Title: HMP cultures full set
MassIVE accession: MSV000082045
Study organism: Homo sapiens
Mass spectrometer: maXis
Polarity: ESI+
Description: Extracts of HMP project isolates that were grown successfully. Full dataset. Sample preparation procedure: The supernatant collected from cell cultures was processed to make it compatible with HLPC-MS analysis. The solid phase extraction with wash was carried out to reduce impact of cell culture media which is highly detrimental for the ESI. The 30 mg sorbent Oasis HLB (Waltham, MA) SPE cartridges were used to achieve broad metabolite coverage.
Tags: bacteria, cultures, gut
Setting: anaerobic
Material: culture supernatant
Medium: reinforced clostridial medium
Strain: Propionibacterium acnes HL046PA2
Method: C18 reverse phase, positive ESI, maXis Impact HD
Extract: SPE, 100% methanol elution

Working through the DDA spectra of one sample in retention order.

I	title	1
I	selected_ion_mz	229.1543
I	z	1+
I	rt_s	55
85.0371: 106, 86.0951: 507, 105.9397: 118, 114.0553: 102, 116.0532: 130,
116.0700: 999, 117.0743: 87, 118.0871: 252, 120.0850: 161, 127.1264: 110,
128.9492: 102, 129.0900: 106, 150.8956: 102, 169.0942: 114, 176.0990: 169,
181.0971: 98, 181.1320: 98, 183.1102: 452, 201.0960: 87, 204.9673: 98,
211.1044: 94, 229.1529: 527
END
Likely formula C11H20N2O3 ([M+H]+, ion C11H21N2O3+). Likely class: Carboxylic acids and derivatives. Confidence 0.91.
Possible structures for C11H20N2O3 [M+H]+ (probability): H-Ile-Pro-OH, CCC(C)C(N)C(=O)N1CCCC1C(=O)O: 0.14; Leucylproline, CC(C)CC(N)C(=O)N1CCCC1C(=O)O: 0.04; something else: 0.82
Assigned peaks: m/z 86.0951 C5H12N+; m/z 114.0553 C5H8NO2+; m/z 116.0700 C5H10NO2+; m/z 118.0871 C5H12NO2+; m/z 129.0900 C7H13O2+; m/z 181.0971 C9H13N2O2+; m/z 181.1320 C10H17N2O+; m/z 229.1529 C11H21N2O3+ precursor

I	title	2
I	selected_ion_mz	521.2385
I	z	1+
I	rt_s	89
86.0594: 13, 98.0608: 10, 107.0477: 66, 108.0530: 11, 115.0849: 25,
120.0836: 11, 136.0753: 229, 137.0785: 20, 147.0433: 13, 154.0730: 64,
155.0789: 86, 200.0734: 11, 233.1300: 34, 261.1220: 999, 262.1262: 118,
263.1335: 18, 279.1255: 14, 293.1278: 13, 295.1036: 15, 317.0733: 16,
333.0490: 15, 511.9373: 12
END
Ion formula C28H33N4O6+; adduct and structure open. Likely class: Carboxylic acids and derivatives. Confidence 1.00.
Assigned peaks: m/z 136.0753 C8H10NO+; m/z 261.1220 C14H17N2O3+

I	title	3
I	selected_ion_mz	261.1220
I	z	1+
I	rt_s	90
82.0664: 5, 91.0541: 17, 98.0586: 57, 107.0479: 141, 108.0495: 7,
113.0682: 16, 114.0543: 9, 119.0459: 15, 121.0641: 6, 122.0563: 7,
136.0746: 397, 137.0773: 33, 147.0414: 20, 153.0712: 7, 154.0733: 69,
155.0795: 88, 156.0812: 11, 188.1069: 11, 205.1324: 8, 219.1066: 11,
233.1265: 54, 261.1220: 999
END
Level 3: C14H16N2O3 | [M+H]+ | cyclo(tyrosyl-prolyl) or isomer | O=C1C(Cc2ccc(O)cc2)N=C(O)C2CCCN12. Class: Carboxylic acids and derivatives.
Assigned peaks: m/z 91.0541 C7H7+; m/z 98.0586 C5H8NO+; m/z 107.0479 C7H7O+; m/z 114.0543 C5H8NO2+; m/z 119.0459 C3H7N2O3+; m/z 136.0746 C8H10NO+; m/z 154.0733 C7H10N2O2+•; m/z 188.1069 C12H14NO+; m/z 233.1265 C13H17N2O2+; m/z 261.1220 C14H17N2O3+ precursor

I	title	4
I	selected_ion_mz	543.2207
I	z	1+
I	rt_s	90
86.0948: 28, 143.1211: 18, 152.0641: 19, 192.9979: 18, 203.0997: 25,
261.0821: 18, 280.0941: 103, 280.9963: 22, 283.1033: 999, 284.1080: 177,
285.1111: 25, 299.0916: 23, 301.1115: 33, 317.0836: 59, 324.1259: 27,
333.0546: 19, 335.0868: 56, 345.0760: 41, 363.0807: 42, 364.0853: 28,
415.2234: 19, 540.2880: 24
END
Ion formula C28H32N4NaO6+; adduct and structure open. Likely class: Carboxylic acids and derivatives. Confidence 0.98.
Assigned peaks: m/z 317.0836 C12H14N4NaO5+; m/z 345.0760 C21H13O5+; m/z 363.0807 C19H16NaO6+

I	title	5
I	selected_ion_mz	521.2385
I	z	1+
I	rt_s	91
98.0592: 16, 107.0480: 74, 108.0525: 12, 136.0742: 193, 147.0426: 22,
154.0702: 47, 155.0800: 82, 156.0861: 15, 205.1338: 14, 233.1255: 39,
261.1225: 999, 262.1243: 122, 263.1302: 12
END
Ion formula C28H33N4O6+; adduct and structure open. Likely class: Carboxylic acids and derivatives. Confidence 1.00.
Assigned peaks: m/z 107.0480 C7H7O+; m/z 154.0702 C4H12NO5+; m/z 155.0800 C7H11N2O2+; m/z 261.1225 C14H17N2O3+

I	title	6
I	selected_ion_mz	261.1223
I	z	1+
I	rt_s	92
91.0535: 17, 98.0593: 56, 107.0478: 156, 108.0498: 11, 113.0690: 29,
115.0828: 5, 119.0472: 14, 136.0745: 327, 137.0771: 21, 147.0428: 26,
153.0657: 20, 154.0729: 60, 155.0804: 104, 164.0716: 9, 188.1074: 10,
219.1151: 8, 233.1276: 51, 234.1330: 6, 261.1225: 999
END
Tentative: cyclo(tyrosyl-prolyl) (C14H16N2O3, [M+H]+), O=C1C(Cc2ccc(O)cc2)N=C(O)C2CCCN12, or a close isomer.
Assigned peaks: m/z 91.0535 C7H7+; m/z 98.0593 C5H8NO+; m/z 107.0478 C7H7O+; m/z 136.0745 C8H10NO+; m/z 147.0428 C9H7O2+; m/z 153.0657 C7H9N2O2+; m/z 154.0729 C7H10N2O2+•; m/z 155.0804 C7H11N2O2+; m/z 188.1074 C12H14NO+; m/z 233.1276 C13H17N2O2+; m/z 261.1225 C14H17N2O3+ precursor

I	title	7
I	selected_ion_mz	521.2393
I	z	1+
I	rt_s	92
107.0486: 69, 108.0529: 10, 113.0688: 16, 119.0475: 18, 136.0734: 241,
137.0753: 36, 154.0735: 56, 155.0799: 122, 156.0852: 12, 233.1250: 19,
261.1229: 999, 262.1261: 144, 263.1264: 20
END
Ion formula C28H33N4O6+; adduct and structure open. Likely class: Carboxylic acids and derivatives. Confidence 1.00.
Assigned peaks: m/z 107.0486 C7H7O+; m/z 155.0799 C7H11N2O2+; m/z 261.1229 C14H17N2O3+

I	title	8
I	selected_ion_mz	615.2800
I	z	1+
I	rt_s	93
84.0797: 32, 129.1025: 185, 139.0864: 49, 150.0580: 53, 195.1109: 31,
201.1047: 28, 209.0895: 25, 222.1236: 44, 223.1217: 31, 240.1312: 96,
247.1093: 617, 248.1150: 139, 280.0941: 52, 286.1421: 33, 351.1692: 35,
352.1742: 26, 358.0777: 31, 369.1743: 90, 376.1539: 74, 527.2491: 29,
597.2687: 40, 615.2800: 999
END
Likely formula C26H42N6O9S ([M+H]+, ion C26H43N6O9S+). Confidence 0.93.
Possible structures for C26H42N6O9S [M+H]+ (probability): CSCCC(NC(=O)C1CCCN1C(=O)C(CCC(=O)O)NC(=O)C(CCCCN)NC(=O)C1CCC(=O)N1)C(=O)O (in silico): 0.23; something else: 0.77
Assigned peaks: m/z 84.0797 C5H10N+; m/z 129.1025 C6H13N2O+; m/z 139.0864 C7H11N2O+; m/z 150.0580 C5H12NO2S+; m/z 201.1047 C9H17N2OS+; m/z 222.1236 C11H16N3O2+; m/z 351.1692 C13H27N4O5S+; m/z 352.1742 C18H26NO6+; m/z 597.2687 C26H41N6O8S+; m/z 615.2800 C26H43N6O9S+ precursor

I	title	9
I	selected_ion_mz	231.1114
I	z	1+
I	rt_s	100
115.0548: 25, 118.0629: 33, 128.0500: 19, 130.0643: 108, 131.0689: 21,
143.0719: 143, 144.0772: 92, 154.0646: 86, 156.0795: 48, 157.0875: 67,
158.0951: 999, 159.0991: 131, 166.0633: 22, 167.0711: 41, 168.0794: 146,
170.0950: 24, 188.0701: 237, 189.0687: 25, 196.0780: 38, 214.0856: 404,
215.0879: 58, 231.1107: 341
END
[M+H]+ of Tetrahydroharman-3-carboxylic acid (C13H14N2O2); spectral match. CC1NC(C(=O)O)Cc2c1[nH]c1ccccc21 Regioisomers cannot be ruled out by MS2. (Harmala alkaloids).
Assigned peaks: m/z 115.0548 C9H7+; m/z 130.0643 C9H8N+ indolylmethyl (quinolinium); m/z 143.0719 C10H9N+•; m/z 154.0646 C11H8N+; m/z 156.0795 C11H10N+; m/z 158.0951 C11H12N+; m/z 168.0794 C12H10N+; m/z 170.0950 C12H12N+; m/z 188.0701 C11H10NO2+; m/z 214.0856 C13H12NO2+; m/z 231.1107 C13H15N2O2+ precursor

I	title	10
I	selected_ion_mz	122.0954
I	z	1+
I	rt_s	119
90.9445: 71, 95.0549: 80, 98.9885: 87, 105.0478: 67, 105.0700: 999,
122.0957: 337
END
Ion formula C8H12N+; adduct and structure open. Confidence 0.99.
Assigned peaks: m/z 105.0700 C8H9+; m/z 122.0957 C8H12N+ precursor

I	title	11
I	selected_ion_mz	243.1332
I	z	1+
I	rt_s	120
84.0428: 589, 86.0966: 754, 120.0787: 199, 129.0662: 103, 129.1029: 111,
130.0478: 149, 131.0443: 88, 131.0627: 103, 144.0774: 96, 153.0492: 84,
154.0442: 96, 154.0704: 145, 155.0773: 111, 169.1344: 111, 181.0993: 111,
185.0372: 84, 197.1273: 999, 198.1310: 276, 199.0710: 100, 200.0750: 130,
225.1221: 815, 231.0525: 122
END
Likely formula C11H18N2O4 ([M+H]+, ion C11H19N2O4+). Likely class: Carboxylic acids and derivatives. Confidence 0.93.
Possible structures for C11H18N2O4 [M+H]+ (probability): CC(C)CC1NC(=O)C(CCC(=O)O)NC1=O: 0.38; Pyroglutamylleucine, CC(C)CC(NC(=O)C1CCC(=O)N1)C(=O)O: 0.06; 3-(5-butan-2-yl-3,6-dioxopiperazin-2-yl)propanoic acid, CCC(C)C1NC(=O)C(CCC(=O)O)NC1=O: 0.06; something else: 0.50
Assigned peaks: m/z 86.0966 C5H12N+; m/z 129.0662 C5H9N2O2+; m/z 129.1029 C6H13N2O+; m/z 131.0443 C4H7N2O3+; m/z 197.1273 C10H17N2O2+; m/z 199.0710 C8H11N2O4+; m/z 225.1221 C11H17N2O3+

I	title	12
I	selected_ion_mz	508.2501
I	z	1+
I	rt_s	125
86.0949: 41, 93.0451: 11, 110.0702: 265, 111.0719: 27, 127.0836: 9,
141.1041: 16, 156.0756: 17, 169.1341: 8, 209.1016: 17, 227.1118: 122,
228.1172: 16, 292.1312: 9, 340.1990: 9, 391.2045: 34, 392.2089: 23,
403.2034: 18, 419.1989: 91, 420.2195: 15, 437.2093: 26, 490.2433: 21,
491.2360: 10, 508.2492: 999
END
Likely formula C22H33N7O7 ([M+H]+, ion C22H34N7O7+). Likely class: Polypeptides. Confidence 0.90.
Possible structures for C22H33N7O7 [M+H]+ (probability): CCC(C)C(NC(=O)CNC(=O)C1CCC(=O)N1)C(=O)NC(Cc1cnc[nH]1)C(=O)NC(C)C(=O)O (in silico): 0.21; something else: 0.79
Assigned peaks: m/z 93.0451 C5H5N2+; m/z 110.0702 C5H8N3+; m/z 156.0756 C6H10N3O2+; m/z 391.2045 C15H29N5O7+•; m/z 420.2195 C15H30N7O7+; m/z 490.2433 C22H32N7O6+; m/z 508.2492 C22H34N7O7+ precursor

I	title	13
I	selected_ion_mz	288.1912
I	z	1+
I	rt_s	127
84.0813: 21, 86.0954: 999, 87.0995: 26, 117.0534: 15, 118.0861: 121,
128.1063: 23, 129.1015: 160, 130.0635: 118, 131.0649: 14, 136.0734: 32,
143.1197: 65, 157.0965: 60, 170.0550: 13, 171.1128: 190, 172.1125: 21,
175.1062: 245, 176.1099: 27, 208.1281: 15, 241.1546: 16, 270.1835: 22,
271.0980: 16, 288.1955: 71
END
Likely formula C13H25N3O4 ([M+H]+, ion C13H26N3O4+). Confidence 0.97.
Possible structures for C13H25N3O4 [M+H]+ (probability): Gly-Val-Leu, CC(C)CC(NC(=O)C(NC(=O)CN)C(C)C)C(=O)O: 0.10; Gly-Leu-Val, CC(C)CC(NC(=O)CN)C(=O)NC(C(=O)O)C(C)C: 0.08; Leu-Gly-Val, CC(C)CC(N)C(=O)NCC(=O)NC(C(=O)O)C(C)C: 0.07; Gly-Ile-Val, CCC(C)C(NC(=O)CN)C(=O)NC(C(=O)O)C(C)C: 0.06; Gly-Val-Ile, CCC(C)C(NC(=O)C(NC(=O)CN)C(C)C)C(=O)O: 0.05; something else: 0.64
Assigned peaks: m/z 86.0954 C5H12N+; m/z 118.0861 C5H12NO2+; m/z 129.1015 C6H13N2O+; m/z 130.0635 C9H8N+; m/z 157.0965 C7H13N2O2+; m/z 171.1128 C8H15N2O2+; m/z 175.1062 C7H15N2O3+

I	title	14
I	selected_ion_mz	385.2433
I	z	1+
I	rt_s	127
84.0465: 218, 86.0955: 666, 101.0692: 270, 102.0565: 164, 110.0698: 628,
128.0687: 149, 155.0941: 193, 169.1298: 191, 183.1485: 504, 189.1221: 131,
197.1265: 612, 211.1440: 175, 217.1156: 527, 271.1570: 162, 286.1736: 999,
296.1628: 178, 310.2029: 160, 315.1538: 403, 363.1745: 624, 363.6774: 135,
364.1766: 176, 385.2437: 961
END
Likely formula C18H32N4O5 ([M+H]+, ion C18H33N4O5+). Confidence 0.91.
Possible structures for C18H32N4O5 [M+H]+ (probability): CC(C)CC(NC(=O)C1CCCN1C(=O)C(N)C(C)C)C(=O)NCC(=O)O (in silico): 0.15; CCC(C)C(NC(=O)C1CCCN1C(=O)C(N)C(C)C)C(=O)NCC(=O)O (in silico): 0.04; something else: 0.81
Assigned peaks: m/z 86.0955 C5H12N+; m/z 110.0698 C5H8N3+; m/z 183.1485 C10H19N2O+; m/z 189.1221 C8H17N2O3+; m/z 197.1265 C10H17N2O2+; m/z 211.1440 C11H19N2O2+; m/z 271.1570 C17H21NO2+•; m/z 286.1736 C13H24N3O4+; m/z 385.2437 C18H33N4O5+ precursor

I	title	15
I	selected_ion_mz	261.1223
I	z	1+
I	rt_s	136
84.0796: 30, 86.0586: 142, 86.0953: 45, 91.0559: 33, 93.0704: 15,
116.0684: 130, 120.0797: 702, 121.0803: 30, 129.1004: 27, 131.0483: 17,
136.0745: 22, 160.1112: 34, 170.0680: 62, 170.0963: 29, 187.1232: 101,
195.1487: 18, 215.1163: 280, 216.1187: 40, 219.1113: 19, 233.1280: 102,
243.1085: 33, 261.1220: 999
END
Ion formula C14H17N2O3+; adduct and structure open. Likely class: Carboxylic acids and derivatives. Confidence 1.00.
Assigned peaks: m/z 84.0796 C5H10N+; m/z 86.0586 C4H8NO+; m/z 86.0953 C5H12N+; m/z 120.0797 C8H10N+; m/z 160.1112 C11H14N+; m/z 170.0963 C12H12N+; m/z 187.1232 C12H15N2+; m/z 215.1163 C13H15N2O+; m/z 233.1280 C13H17N2O2+; m/z 261.1220 C14H17N2O3+ precursor

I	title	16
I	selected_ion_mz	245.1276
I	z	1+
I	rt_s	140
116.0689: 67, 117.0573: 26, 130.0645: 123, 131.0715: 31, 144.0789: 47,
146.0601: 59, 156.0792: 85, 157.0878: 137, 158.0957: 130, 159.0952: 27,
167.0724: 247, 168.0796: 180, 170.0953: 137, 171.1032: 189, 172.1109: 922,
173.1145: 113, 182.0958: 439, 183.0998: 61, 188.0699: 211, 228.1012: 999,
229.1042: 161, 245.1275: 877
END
Ion formula C14H17N2O2+; adduct and structure open. Confidence 1.00.
Assigned peaks: m/z 130.0645 C9H8N+; m/z 146.0601 C9H8NO+; m/z 156.0792 C11H10N+; m/z 157.0878 C11H11N+•; m/z 158.0957 C11H12N+; m/z 167.0724 C12H9N+•; m/z 168.0796 C12H10N+; m/z 170.0953 C12H12N+; m/z 171.1032 C12H13N+•; m/z 172.1109 C12H14N+; m/z 182.0958 C13H12N+; m/z 188.0699 C11H10NO2+; m/z 228.1012 C14H14NO2+; m/z 245.1275 C14H17N2O2+ precursor

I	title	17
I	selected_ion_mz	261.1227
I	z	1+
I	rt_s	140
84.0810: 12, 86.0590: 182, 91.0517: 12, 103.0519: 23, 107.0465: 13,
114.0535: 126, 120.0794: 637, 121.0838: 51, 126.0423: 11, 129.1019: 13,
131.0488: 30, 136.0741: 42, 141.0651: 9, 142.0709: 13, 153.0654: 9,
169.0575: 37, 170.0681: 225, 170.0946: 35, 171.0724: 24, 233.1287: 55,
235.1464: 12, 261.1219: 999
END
[M+H]+ of C14H16N2O3. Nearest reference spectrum cyclo(Phe-4-Hyp), O=C1NC(Cc2ccccc2)C(=O)N2CC(O)CC12; the fit is partial, so an isomer is as likely. Compound class: Organic acids and derivatives > Carboxylic acids and derivatives.
Assigned peaks: m/z 114.0535 C5H8NO2+; m/z 120.0794 C8H10N+; m/z 131.0488 C9H7O+; m/z 170.0681 C7H10N2O3+•; m/z 233.1287 C13H17N2O2+; m/z 261.1219 C14H17N2O3+ precursor

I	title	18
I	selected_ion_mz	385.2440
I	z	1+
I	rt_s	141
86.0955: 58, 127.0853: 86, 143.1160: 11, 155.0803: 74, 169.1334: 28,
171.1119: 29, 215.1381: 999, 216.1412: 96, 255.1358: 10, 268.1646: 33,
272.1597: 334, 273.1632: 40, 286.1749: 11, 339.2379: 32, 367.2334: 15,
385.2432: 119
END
Likely formula C18H32N4O5 ([M+H]+, ion C18H33N4O5+). Likely class: Polypeptides. Confidence 0.99.
Possible structures for C18H32N4O5 [M+H]+ (probability): CCC(C)C(N)C(=O)NCC(=O)N1CCCC1C(=O)NC(C(=O)O)C(C)C (in silico): 0.11; CC(C)CC(N)C(=O)NCC(=O)N1CCCC1C(=O)NC(C(=O)O)C(C)C (in silico): 0.11; something else: 0.78
Assigned peaks: m/z 86.0955 C5H12N+; m/z 127.0853 C6H11N2O+; m/z 155.0803 C7H11N2O2+; m/z 215.1381 C10H19N2O3+; m/z 272.1597 C12H22N3O4+; m/z 385.2432 C18H33N4O5+ precursor

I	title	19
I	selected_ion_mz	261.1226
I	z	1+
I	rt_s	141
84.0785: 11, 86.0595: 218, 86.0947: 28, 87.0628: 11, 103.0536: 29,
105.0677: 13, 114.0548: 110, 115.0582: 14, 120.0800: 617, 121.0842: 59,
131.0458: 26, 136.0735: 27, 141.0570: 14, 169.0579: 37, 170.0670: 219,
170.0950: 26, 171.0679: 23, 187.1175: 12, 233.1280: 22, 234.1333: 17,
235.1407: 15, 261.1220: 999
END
C14H16N2O3, [M+H]+: cyclo(Phe-4-Hyp) or an isomer (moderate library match). O=C1NC(Cc2ccccc2)C(=O)N2CC(O)CC12.
Assigned peaks: m/z 103.0536 C8H7+; m/z 114.0548 C5H8NO2+; m/z 120.0800 C8H10N+; m/z 131.0458 C4H7N2O3+; m/z 170.0670 C7H10N2O3+•; m/z 233.1280 C13H17N2O2+; m/z 261.1220 C14H17N2O3+ precursor

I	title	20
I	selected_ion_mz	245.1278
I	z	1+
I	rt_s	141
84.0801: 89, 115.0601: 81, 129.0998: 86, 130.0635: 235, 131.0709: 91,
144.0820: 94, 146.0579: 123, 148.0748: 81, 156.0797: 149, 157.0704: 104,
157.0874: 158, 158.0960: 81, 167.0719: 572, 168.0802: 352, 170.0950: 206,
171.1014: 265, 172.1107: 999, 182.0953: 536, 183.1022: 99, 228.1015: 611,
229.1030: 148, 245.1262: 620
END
Ion formula C14H17N2O2+; adduct and structure open. Confidence 1.00.
Assigned peaks: m/z 84.0801 C5H10N+; m/z 130.0635 C9H8N+; m/z 148.0748 C9H10NO+; m/z 156.0797 C11H10N+; m/z 157.0874 C11H11N+•; m/z 158.0960 C11H12N+; m/z 167.0719 C12H9N+•; m/z 168.0802 C12H10N+; m/z 170.0950 C12H12N+; m/z 172.1107 C12H14N+; m/z 182.0953 C13H12N+; m/z 228.1015 C14H14NO2+; m/z 245.1262 C14H17N2O2+ precursor

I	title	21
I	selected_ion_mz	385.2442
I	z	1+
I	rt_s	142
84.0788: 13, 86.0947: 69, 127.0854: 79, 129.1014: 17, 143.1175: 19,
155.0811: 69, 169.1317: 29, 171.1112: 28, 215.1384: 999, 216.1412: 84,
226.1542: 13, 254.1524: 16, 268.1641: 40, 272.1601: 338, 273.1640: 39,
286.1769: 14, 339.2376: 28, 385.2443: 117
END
Likely formula C18H32N4O5 ([M+H]+, ion C18H33N4O5+). Likely class: Polypeptides. Confidence 0.99.
Possible structures for C18H32N4O5 [M+H]+ (probability): CCC(C)C(N)C(=O)NCC(=O)N1CCCC1C(=O)NC(C(=O)O)C(C)C (in silico): 0.11; CC(C)CC(N)C(=O)NCC(=O)N1CCCC1C(=O)NC(C(=O)O)C(C)C (in silico): 0.11; something else: 0.78
Assigned peaks: m/z 127.0854 C6H11N2O+; m/z 155.0811 C7H11N2O2+; m/z 215.1384 C10H19N2O3+; m/z 272.1601 C12H22N3O4+; m/z 385.2443 C18H33N4O5+ precursor

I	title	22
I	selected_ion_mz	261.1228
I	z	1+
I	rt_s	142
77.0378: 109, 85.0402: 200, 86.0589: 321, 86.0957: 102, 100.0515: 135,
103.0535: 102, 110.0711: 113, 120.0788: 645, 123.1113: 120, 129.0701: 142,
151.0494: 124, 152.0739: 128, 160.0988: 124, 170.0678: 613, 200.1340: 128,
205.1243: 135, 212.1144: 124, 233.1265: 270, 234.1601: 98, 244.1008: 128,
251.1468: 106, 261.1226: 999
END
Likely formula C14H16N2O3 ([M+H]+, ion C14H17N2O3+). Confidence 0.97.
Possible structures for C14H16N2O3 [M+H]+ (probability): cyclo(Phe-4-Hyp), O=C1C(Cc2ccccc2)N=C(O)C2CC(O)CN12: 0.30; cyclo(-L-Phe-D-6-Hyp), O=C1C(Cc2ccccc2)N=C(O)C2(O)CCCN12: 0.15; O=C1NC(Cc2ccccc2)C(=O)N2CCC(O)C12: 0.05; 3S-hydroxylcyclo(S-Pro-S-Phe), O=C1NC(Cc2ccccc2)C(=O)N2C(O)CCC12: 0.05; O=C1NCC(=O)N2CCOC(Cc3ccccc3)C12: 0.04; something else: 0.41
Assigned peaks: m/z 77.0378 C6H5+; m/z 85.0402 C3H5N2O+; m/z 86.0589 C4H8NO+; m/z 86.0957 C5H12N+; m/z 103.0535 C8H7+; m/z 129.0701 C10H9+; m/z 151.0494 C7H7N2O2+; m/z 160.0988 C10H12N2+•; m/z 170.0678 C7H10N2O3+•; m/z 233.1265 C13H17N2O2+; m/z 261.1226 C14H17N2O3+ precursor

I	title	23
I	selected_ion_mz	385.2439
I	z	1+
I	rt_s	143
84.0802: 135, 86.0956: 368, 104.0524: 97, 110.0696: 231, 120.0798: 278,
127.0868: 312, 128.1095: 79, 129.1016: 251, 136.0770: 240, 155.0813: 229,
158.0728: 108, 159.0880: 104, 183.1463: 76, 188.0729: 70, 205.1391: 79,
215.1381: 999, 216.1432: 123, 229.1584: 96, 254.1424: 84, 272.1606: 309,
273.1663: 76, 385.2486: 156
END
Likely formula C18H32N4O5 ([M+H]+, ion C18H33N4O5+). Likely class: Polypeptides. Confidence 0.91.
Possible structures for C18H32N4O5 [M+H]+ (probability): CC(C)CC(N)C(=O)NCC(=O)N1CCCC1C(=O)NC(C(=O)O)C(C)C (in silico): 0.09; CCC(C)C(N)C(=O)NCC(=O)N1CCCC1C(=O)NC(C(=O)O)C(C)C (in silico): 0.06; something else: 0.85
Assigned peaks: m/z 84.0802 C5H10N+; m/z 86.0956 C5H12N+; m/z 120.0798 C8H10N+; m/z 127.0868 C6H11N2O+; m/z 129.1016 C6H13N2O+; m/z 155.0813 C7H11N2O2+; m/z 158.0728 C11H10O+•; m/z 159.0880 C5H11N4O2+; m/z 215.1381 C10H19N2O3+; m/z 229.1584 C16H21O+; m/z 272.1606 C12H22N3O4+

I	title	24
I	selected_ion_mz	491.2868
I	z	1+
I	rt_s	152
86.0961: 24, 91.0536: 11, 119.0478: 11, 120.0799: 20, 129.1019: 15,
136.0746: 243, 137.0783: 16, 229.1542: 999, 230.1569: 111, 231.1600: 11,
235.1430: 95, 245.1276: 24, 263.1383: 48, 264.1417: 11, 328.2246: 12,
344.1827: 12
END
Ion formula C25H39N4O6+; adduct and structure open. Likely class: Carboxylic acids and derivatives. Confidence 0.99.
Assigned peaks: m/z 136.0746 C8H10NO+; m/z 229.1542 C11H21N2O3+; m/z 235.1430 C13H19N2O2+; m/z 263.1383 C14H19N2O3+

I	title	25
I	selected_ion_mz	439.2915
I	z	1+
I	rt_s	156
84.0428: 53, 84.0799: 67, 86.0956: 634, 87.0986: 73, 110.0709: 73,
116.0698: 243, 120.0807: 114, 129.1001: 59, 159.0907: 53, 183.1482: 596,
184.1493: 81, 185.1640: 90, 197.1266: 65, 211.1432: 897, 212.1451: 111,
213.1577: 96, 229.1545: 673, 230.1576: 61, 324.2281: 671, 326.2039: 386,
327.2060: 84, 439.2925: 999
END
Likely formula C22H38N4O5 ([M+H]+, ion C22H39N4O5+). Likely class: Polypeptides. Confidence 0.95.
Possible structures for C22H38N4O5 [M+H]+ (probability): CC(C)CC(N)C(=O)N1CCCC1C(=O)NC(CC(C)C)C(=O)N1CCCC1C(=O)O (in silico): 0.07; CCC(C)C(N)C(=O)N1CCCC1C(=O)NC(CC(C)C)C(=O)N1CCCC1C(=O)O (in silico): 0.04; CCC(C)C(NC(=O)C1CCCN1C(=O)C(N)CC(C)C)C(=O)N1CCCC1C(=O)O (in silico): 0.03; something else: 0.86
Assigned peaks: m/z 84.0799 C5H10N+; m/z 86.0956 C5H12N+; m/z 110.0709 C5H8N3+; m/z 116.0698 C5H10NO2+; m/z 120.0807 C8H10N+; m/z 159.0907 C10H11N2+; m/z 183.1482 C10H19N2O+; m/z 185.1640 C10H21N2O+; m/z 197.1266 C10H17N2O2+; m/z 211.1432 C11H19N2O2+; m/z 213.1577 C11H21N2O2+; m/z 229.1545 C11H21N2O3+; m/z 324.2281 C17H30N3O3+; m/z 439.2925 C22H39N4O5+ precursor
